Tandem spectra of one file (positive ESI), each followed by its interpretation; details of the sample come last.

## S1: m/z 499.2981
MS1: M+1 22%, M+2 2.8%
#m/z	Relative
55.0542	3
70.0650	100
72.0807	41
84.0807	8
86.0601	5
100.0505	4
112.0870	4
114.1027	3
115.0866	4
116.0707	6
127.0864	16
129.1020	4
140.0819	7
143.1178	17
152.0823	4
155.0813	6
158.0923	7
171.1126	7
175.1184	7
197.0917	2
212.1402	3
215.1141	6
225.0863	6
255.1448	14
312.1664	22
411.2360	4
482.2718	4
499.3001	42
C21H39N8O6+; most likely C21H38N8O6 as [M+H]+. No structure assigned. Class: Polypeptides. Estimated probability 0.97. Elutes at 11.0 min. Energy setting: 50.
Peak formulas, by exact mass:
70.0650 C4H8N+
72.0807 C4H10N+
84.0807 C5H10N+
86.0601 C4H8NO+
112.0870 C5H10N3+
115.0866 C5H11N2O+
116.0707 C5H10NO2+
127.0864 C6H11N2O+
129.1020 C6H13N2O+
140.0819 C6H10N3O+
143.1178 C7H15N2O+
152.0823 C7H10N3O+
155.0813 C7H11N2O2+
158.0923 C6H12N3O2+
171.1126 C8H15N2O2+
175.1184 C6H15N4O2+
215.1141 C8H15N4O3+
225.0863 C10H13N2O4+
255.1448 C11H19N4O3+
312.1664 C13H22N5O4+ (C8H17N3O2 lost)
499.3001 precursor

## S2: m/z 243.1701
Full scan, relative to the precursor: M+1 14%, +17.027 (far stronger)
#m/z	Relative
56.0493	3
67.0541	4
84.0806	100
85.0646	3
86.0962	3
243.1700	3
Ion formula C12H23N2O3+; adduct and structure open. Class: Carboxylic acids and derivatives. Estimated probability 0.99. Elutes at 11.0 min. Energy setting: 50.
Peak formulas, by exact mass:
84.0806 C5H10N+ (C7H13NO3 lost)
243.1700 precursor

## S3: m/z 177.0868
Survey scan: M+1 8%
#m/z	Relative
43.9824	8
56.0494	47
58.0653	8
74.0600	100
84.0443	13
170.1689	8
C6H13N2O4+; most likely C6H12N2O4 as [M+H]+. No structure assigned. Class: Carboxylic acids and derivatives. Estimated probability 1.00. Elutes at 11.0 min. Energy setting: 50.
Peak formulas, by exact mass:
56.0494 C3H6N+ (C3H7NO4 lost)
58.0653 C3H8N+ (C3H5NO4 lost)
74.0600 C3H8NO+ (C3H5NO3 lost)
84.0443 C4H6NO+ (C2H7NO3 lost)
Candidates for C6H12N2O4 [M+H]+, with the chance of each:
H-Thr-Gly-OH, CC(O)C(N)C(=O)NCC(=O)O 0.35
Glycyl-dl-threonine, CC(O)C(NC(=O)CN)C(=O)O 0.14
other 0.51

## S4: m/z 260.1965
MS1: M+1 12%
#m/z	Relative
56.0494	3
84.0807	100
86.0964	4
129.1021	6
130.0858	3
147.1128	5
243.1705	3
Neutral formula C12H25N3O3 ([M+H]+); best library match H-Lys-Leu-OH, SMILES CC(C)CC(NC(=O)C(N)CCCCN)C(=O)O. No standard was run, so an isomer is possible. Compound class: Organic acids and derivatives > Carboxylic acids and derivatives. Elutes at 11.0 min. Energy setting: 50.
Peak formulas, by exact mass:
56.0494 C3H6N+
84.0807 C5H10N+ (C7H16N2O3 lost)
86.0964 C5H12N+ (C7H14N2O3 lost)
129.1021 C6H13N2O+ (C6H13NO2 lost)
130.0858 C6H12NO2+ (C6H14N2O lost)
147.1128 C6H15N2O2+ (C6H11NO lost)
243.1705 C12H23N2O3+ (NH3 lost)

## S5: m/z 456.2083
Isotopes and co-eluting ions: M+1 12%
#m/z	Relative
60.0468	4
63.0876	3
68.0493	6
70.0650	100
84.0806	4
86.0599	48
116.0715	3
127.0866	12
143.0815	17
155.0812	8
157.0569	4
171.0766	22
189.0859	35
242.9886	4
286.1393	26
C19H30N5O8+; most likely C19H29N5O8 as [M+H]+. No structure assigned. Estimated probability 0.99. Elutes at 11.0 min. Energy setting: 50.
Peak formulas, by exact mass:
68.0493 C4H6N+
70.0650 C4H8N+
84.0806 C5H10N+
86.0599 C4H8NO+
127.0866 C6H11N2O+
143.0815 C6H11N2O2+
155.0812 C7H11N2O2+
171.0766 C7H11N2O3+
189.0859 C7H13N2O4+
286.1393 C12H20N3O5+ (C7H10N2O3 lost)

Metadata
Organism: Escherichia coli
Instrument: Thermo Orbitrap Exploris 240
Strain: clinical isolate
Material: culture supernatant
Time: 4 h
Treatment: untreated growth control
Data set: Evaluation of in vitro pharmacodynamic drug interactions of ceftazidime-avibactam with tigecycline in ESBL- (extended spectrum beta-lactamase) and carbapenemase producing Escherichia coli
